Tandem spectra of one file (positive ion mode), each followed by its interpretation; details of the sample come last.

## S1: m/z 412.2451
86.096;0.03
96.080;0.07 <C6H10N+>
104.106;0.40 <C5H14NO+>
145.086;0.03
184.073;1.00 <C5H15NO4P+>
229.179;0.05 <C13H25O3+ loss of C5H14NO4P>
258.110;0.02
394.235;0.06
412.246;0.09 <precursor>
Fragments are those of a lysophosphatidylcholine. Mass fits LPC 10:0, C18H38NO7P, as [M+H]+. The spectrum gives chain length, not branching or attachment site. RT = 6.6 min

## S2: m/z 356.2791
58.065;0.10 <C3H8N+>
81.070;0.01 <C6H9+>
84.080;0.02 <C5H10N+>
121.101;0.01 <C9H13+>
123.116;0.12 <C9H15+>
126.090;0.01 <C7H12NO+>
140.143;0.11 <C9H18N+>
211.144;0.02
217.143;0.03 <C11H21O4+ loss of C9H17N>
229.054;0.01
257.055;0.04
310.118;0.04
310.182;0.01
320.162;0.01
324.250;0.01
338.139;0.01
338.174;0.03
356.279;1.00 <precursor>
Likely formula C20H37NO4 ([M+H]+, ion C20H38NO4+). RT = 6.6 min.
Ranked candidates for C20H37NO4 [M+H]+: COC(=O)CCCCCCCCC(=O)OC1CC(C)(C)NC(C)(C)C1 (in silico), p=0.18; CC1(C)CC(OC(=O)CCCCCCCCCC(=O)O)CC(C)(C)N1 (in silico), p=0.03; other, p=0.79

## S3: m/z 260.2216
70.065;0.04
88.075;1.00 <C4H10NO+ loss of C10H20O2>
106.086;0.24 <C4H12NO2+ loss of C10H18O>
116.106;0.06 <C6H14NO+ loss of C8H16O2>
134.117;0.05 <C6H16NO2+ loss of C8H14O>
192.056;0.03
199.168;0.81 <C12H23O2+ loss of C2H7NO>
200.106;0.04
214.093;0.03
214.124;0.06
216.056;0.15
220.051;0.03
228.101;0.04
230.073;0.03
232.097;0.05
232.134;0.04
240.057;0.11
242.117;0.06
242.211;0.04
244.051;0.11
245.095;0.03
245.130;0.03
248.061;0.04
260.219;0.41 <precursor>
Likely formula C14H29NO3 ([M+H]+, ion C14H30NO3+). Likely class: Fatty Acyls. RT = 6.7 min.
Ranked candidates for C14H29NO3 [M+H]+: N,N-bis(2-hydroxyethyl)decanamide, CCCCCCCCCC(=O)N(CCO)CCO, p=0.30; 2-(2-hydroxyethylamino)ethyl decanoate, CCCCCCCCCC(=O)OCCNCCO, p=0.09; other, p=0.61

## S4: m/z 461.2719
95.085;0.01 <C7H11+>
107.084;0.01 <C8H11+>
111.079;0.01 <C7H11O+>
119.084;0.01 <C9H11+>
121.064;0.01 <C8H9O+>
121.100;0.01 <C9H13+>
133.085;0.01 <C6H13O3+>
135.079;0.01 <C9H11O+>
137.095;0.01 <C9H13O+>
145.100;0.01 <C11H13+>
153.090;0.01 <C9H13O2+>
160.096;0.04
161.098;0.02
163.111;0.01 <C11H15O+>
165.090;0.01 <C10H13O2+>
173.095;0.01 <C12H13O+>
177.090;0.01 <C11H13O2+>
191.069;0.01 <C11H11O3+>
260.184;0.02
261.188;0.02
323.161;0.01
337.106;0.02
341.172;0.01
365.173;0.01
387.232;0.01
388.238;0.05
389.250;0.22 <C18H38NaO7+ loss of C3H4O2>
390.252;0.01
403.227;0.01 <C18H36NaO8+ loss of C3H6O>
415.212;0.01
417.182;0.01
426.255;0.01
429.147;0.01
429.190;0.01
443.199;0.02
461.269;1.00 <precursor>
Likely formula C21H42O9 ([M+Na]+, ion C21H42NaO9+). Another ion of the same compound would help confirm this. RT = 6.8 min

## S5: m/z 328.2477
85.028;0.05
95.085;0.06
98.096;0.04
99.043;0.02
116.107;0.03 <C6H14NO+>
123.080;0.09 <C8H11O+>
135.116;0.03 <C10H15+ loss of C8H19NO4>
140.106;0.24 <C8H14NO+ loss of C10H20O3>
141.090;0.27
153.127;0.03
158.117;1.00 <C8H16NO2+ loss of C10H18O2>
176.127;0.44 <C8H18NO3+ loss of C10H16O>
230.138;0.02
254.087;0.03
254.197;0.06
296.064;0.03
310.148;0.03
310.184;0.02
310.238;0.04
311.220;0.15
328.248;0.92 <precursor>
C18H33NO4, [M+H]+: O=C1CCCCCCCC(C)OC(=O)CC(O)C(CC(C)C)N1 or an isomer (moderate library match). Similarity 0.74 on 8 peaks. RT = 6.8 min

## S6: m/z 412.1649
91.054;0.02 <C7H7+ benzyl/tropylium>
107.049;0.19 <C7H7O+ hydroxybenzyl>
108.052;0.01
261.102;0.05 <C17H13N2O+ (piece *c1ncc(-c2ccc(O)cc2)nc1Cc1ccccc1)>
278.128;0.61 <C17H16N3O+ (piece *Nc1ncc(-c2ccc(O)cc2)nc1Cc1ccccc1)>
279.132;0.11
288.112;0.10 <C18H14N3O+ loss of C7H8O2>
289.116;0.02
394.154;0.03 <C25H20N3O2+ loss of H2O>
412.164;1.00 <precursor>
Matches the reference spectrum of Coelenteramide. Formula C25H21N3O3, ion [M+H]+, structure O=C(Cc1ccc(O)cc1)Nc1ncc(-c2ccc(O)cc2)nc1Cc1ccccc1. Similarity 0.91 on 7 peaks. RT = 6.8 min

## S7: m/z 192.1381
100.075;0.01 <C5H10NO+ loss of C7H8>
119.049;0.26 <C8H7O+ loss of C4H11N>
192.137;1.00 <precursor>
Composition C12H18NO+; not identified further. RT = 6.9 min

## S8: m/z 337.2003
97.028;0.06 <C5H5O2+>
129.054;0.04 <C6H9O3+>
133.101;0.01
149.096;0.01
151.075;0.14 <C9H11O2+ loss of C10H18O3>
161.096;0.01
173.131;0.01
179.106;0.01
189.127;0.04 <C13H17O+ loss of C6H12O4>
191.142;0.01
207.137;0.06 <C13H19O2+ loss of C6H10O3>
209.153;0.02
213.126;0.01
217.122;0.01
217.158;0.01
231.100;0.01
231.136;0.02
235.132;0.54 <C14H19O3+ loss of C5H10O2>
249.110;0.02
259.168;0.01
269.151;0.01
277.179;0.01
281.138;0.01
287.162;0.03 <C18H23O3+ loss of CH6O2>
301.178;0.02
305.137;0.01
305.173;0.10 <C18H25O4+ loss of CH4O>
319.155;0.01
319.188;0.05 <C19H27O4+ loss of H2O>
337.200;1.00 <precursor>
Likely formula C19H28O5 ([M+H]+, ion C19H29O5+). RT = 6.9 min

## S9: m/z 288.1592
112.076;0.03 <C6H10NO+ loss of C11H12O2>
121.064;0.01
137.059;0.06 <C8H9O2+ loss of C9H13NO>
175.074;0.01
203.070;0.58 <C12H11O3+ loss of C5H11N>
256.096;0.01
263.999;0.02
270.113;0.01
270.153;0.03
279.022;0.03
288.159;1.00 <precursor>
Composition C17H22NO3+; not identified further. RT = 7.0 min

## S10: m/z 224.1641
164.106;0.03 <C10H14NO+ loss of C3H8O>
178.121;0.01
206.153;0.39 <C13H20NO+ loss of H2O>
224.164;1.00 <precursor>
Likely formula C13H21NO2 ([M+H]+, ion C13H22NO2+). RT = 7.1 min

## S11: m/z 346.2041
110.060;0.08 <C6H8NO+>
128.070;0.14 <C6H10NO2+>
129.054;0.02
135.116;0.04 <C10H15+>
153.127;0.03
158.063;0.24 <C7H12NOS+ loss of C10H20O3>
159.047;0.07 <C7H11O2S+ loss of C10H21NO2>
176.074;1.00 <C7H14NO2S+ loss of C10H18O2>
194.084;0.99 <C7H16NO3S+ loss of C10H16O>
280.190;0.03
286.182;0.02
298.200;0.47 <C16H28NO4+ loss of CH4S>
300.197;0.03
314.140;0.02
328.156;0.04
328.193;0.28 <C17H30NO3S+ loss of H2O>
346.203;0.52 <precursor>
Best ion formula, uncertain: C17H32NO4S+. RT = 7.2 min

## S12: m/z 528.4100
53.943;0.02
57.034;0.06 <C3H5O+>
59.049;0.62 <C3H7O+>
67.088;0.02
78.099;0.02
93.948;0.02
97.065;0.02
99.080;0.05 <C6H11O+>
101.096;0.04
104.107;0.06
105.853;0.02
115.075;0.11 <C6H11O2+>
117.055;0.04 <C5H9O3+>
117.090;1.00 <C6H13O2+>
119.085;0.02
131.051;0.03
131.070;0.09 <C6H11O3+>
134.015;0.02
135.079;0.02
135.101;0.03
175.132;0.32 <C9H19O3+>
186.125;0.03
195.856;0.02
233.174;0.11 <C12H25O4+>
251.184;0.04
400.215;0.02
401.913;0.02
487.453;0.02
492.212;0.03
510.030;0.02
510.091;0.02
Likely formula C26H54O9 ([M+NH4]+, ion C26H58NO9+). Likely class: Organooxygen compounds. RT = 7.2 min.
Ranked candidates for C26H54O9 [M+NH4]+: CCOC(C)COC(C)COC(C)COC(C)COC(C)COC(C)COC(C)COC(C)CO, p=0.35; CCOCC(C)OCC(C)OCC(C)OCC(C)OCC(C)OCC(C)OCC(C)OCC(C)O, p=0.19; other, p=0.46

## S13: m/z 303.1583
133.101;0.02 <C10H13+ loss of C8H10O4>
145.101;0.04 <C11H13+ loss of C7H10O4>
147.117;0.02 <C11H15+ loss of C7H8O4>
149.096;0.02 <C10H13O+ loss of C8H10O3>
161.096;0.02 <C11H13O+ loss of C7H10O3>
167.070;0.07 <C9H11O3+ loss of C9H12O>
173.131;0.02 <C13H17+ loss of C5H6O4>
175.014;0.02
175.111;0.02 <C12H15O+ loss of C6H8O3>
187.110;0.02 <C13H15O+ loss of C5H8O3>
189.127;0.02 <C13H17O+ loss of C5H6O3>
191.106;0.02 <C12H15O2+ loss of C6H8O2>
197.132;0.02 <C15H17+ loss of C3H6O4>
201.127;0.02 <C14H17O+ loss of C4H6O3>
205.085;0.06 <C12H13O3+ loss of C6H10O>
211.148;0.04 <C16H19+ loss of C2H4O4>
215.105;0.03 <C14H15O2+ loss of C4H8O2>
225.126;0.03 <C16H17O+ loss of C2H6O3>
229.120;0.02 <C15H17O2+ loss of C3H6O2>
229.157;0.03 <C16H21O+ loss of C2H2O3>
239.143;0.03
243.099;0.02
243.137;0.08 <C16H19O2+ loss of C2H4O2>
243.173;0.04
257.128;0.03
257.152;0.09 <C17H21O2+ loss of CH2O2>
257.189;0.04
261.145;0.03
267.137;0.03 <C18H19O2+ loss of 2 H2O>
267.175;0.02
271.132;0.02 <C17H19O3+ loss of CH4O>
271.163;0.02
275.163;0.02 <C17H23O3+ loss of CO>
285.147;0.34 <C18H21O3+ loss of H2O>
285.187;0.20
303.158;1.00 <precursor>
Composition C18H23O4+; not identified further. RT = 7.4 min

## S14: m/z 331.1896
88.075;0.03
106.086;0.03
121.101;0.01 <C9H13+>
135.080;0.02 <C9H11O+ loss of C11H16O3>
159.116;0.02 <C12H15+ loss of C8H12O4>
171.117;0.02 <C13H15+ loss of C7H12O4>
173.132;0.01 <C13H17+ loss of C7H10O4>
203.106;0.07 <C13H15O2+ loss of C7H12O2>
211.111;0.01 <C15H15O+ loss of C5H12O3>
215.106;0.02 <C14H15O2+ loss of C6H12O2>
215.960;0.03
217.121;0.01 <C14H17O2+ loss of C6H10O2>
225.127;0.02 <C16H17O+ loss of C4H10O3>
229.120;0.02 <C15H17O2+ loss of C5H10O2>
239.145;0.02
239.178;0.02 <C18H23+ loss of C2H4O4>
243.137;0.03 <C16H19O2+ loss of C4H8O2>
243.173;0.02 <C17H23O+ loss of C3H4O3>
253.121;0.02 <C17H17O2+ loss of C3H10O2>
257.113;0.02
257.151;0.02 <C17H21O2+ loss of C3H6O2>
267.138;0.02
267.173;0.02 <C19H23O+ loss of CH2O2 + H2O>
271.131;0.04
271.168;0.04 <C18H23O2+ loss of C2H4O2>
273.148;0.02 <C17H21O3+ loss of C3H6O>
285.147;0.02 <C18H21O3+ loss of C2H6O>
285.183;0.08 <C19H25O2+ loss of CH2O2>
289.145;0.01
295.167;0.02 <C20H23O2+ loss of 2 H2O>
299.131;0.02
299.163;0.01 <C19H23O3+ loss of CH4O>
313.142;0.03
313.178;0.08 <C20H25O3+ loss of H2O>
313.214;0.02
331.188;1.00 <precursor>
Composition C20H27O4+; not identified further. RT = 7.5 min

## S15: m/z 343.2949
240.231;1.00 <C15H30NO+ loss of C4H9NO2>
241.234;0.19
Composition C19H39N2O3+; not identified further. RT = 7.5 min

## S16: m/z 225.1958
83.085;0.01 <C6H11+ (piece *C1CCCCC1)>
100.112;0.12 <C6H14N+ (piece *NC1CCCCC1)>
143.117;0.02 <C7H15N2O+ (piece *NC(=O)NC1CCCCC1)>
225.195;1.00 <precursor>
C13H24N2O, seen as [M+H]+; assigned to Dicyclohexylurea, O=C(NC1CCCCC1)NC1CCCCC1. RT = 7.5 min.
Ranked candidates for C13H24N2O [M+H]+: Dicyclohexylurea, O=C(NC1CCCCC1)NC1CCCCC1, p=0.98; other, p=0.02

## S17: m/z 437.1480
178.077;0.03
180.080;0.13 <C13H10N+>
190.064;0.12 <C14H8N+>
203.057;0.06 <C8H12ClN2O2+ (piece *n1c(CCCC)nc(Cl)c1C(=O)O)>
206.083;0.06
207.091;1.00 <C14H11N2+>
235.097;0.71 <C14H11N4+ (piece *Cc1ccc(-c2ccccc2-c2nn[nH]n2)cc1)>
C22H21ClN6O2, seen as [M+H]+. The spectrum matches Losartan carboxylic acid, CCCCc1nc(Cl)c(C(=O)O)n1Cc1ccc(-c2ccccc2-c2nn[nH]n2)cc1 (MSI level 2). RT = 7.5 min

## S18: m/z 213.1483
83.084;0.04
93.068;0.02
95.083;0.02
97.063;0.03
107.083;0.03
111.078;0.04
111.116;0.03
113.059;0.02
121.101;0.11 <C9H13+ loss of C3H8O3>
125.059;0.09 <C7H9O2+ loss of C5H12O>
129.054;0.04
135.116;0.03
137.096;0.03
139.075;0.09 <C8H11O2+ loss of C4H10O>
139.111;0.13 <C9H15O+ loss of C3H6O2>
149.132;0.09 <C11H17+ loss of CH2O2 + H2O>
153.090;0.03
153.127;0.03
157.101;0.02
167.143;0.08 <C11H19O+ loss of CH2O2>
171.116;0.02
177.127;0.08 <C12H17O+ loss of 2 H2O>
185.095;0.03
185.132;0.02
195.137;1.00 <C12H19O2+ loss of H2O>
213.148;0.28 <precursor>
Likely formula C12H20O3 ([M+H]+, ion C12H21O3+). RT = 7.6 min

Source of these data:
Source given for the study: environmental samples
Acquired on: LTQ Orbitrap Elite
Study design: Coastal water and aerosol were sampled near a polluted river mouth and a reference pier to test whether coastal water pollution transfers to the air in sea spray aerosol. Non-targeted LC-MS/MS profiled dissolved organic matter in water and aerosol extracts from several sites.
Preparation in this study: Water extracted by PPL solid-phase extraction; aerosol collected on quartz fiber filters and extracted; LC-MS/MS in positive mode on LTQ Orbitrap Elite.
Run details: material: seawater or river water; extract: PPL solid-phase extraction; site: Imperial Beach; setting: surf zone; latitude and longitude as deposited: 32.58 N, 117.13 W; method: LC-MS/MS positive mode, LTQ Orbitrap Elite
Project: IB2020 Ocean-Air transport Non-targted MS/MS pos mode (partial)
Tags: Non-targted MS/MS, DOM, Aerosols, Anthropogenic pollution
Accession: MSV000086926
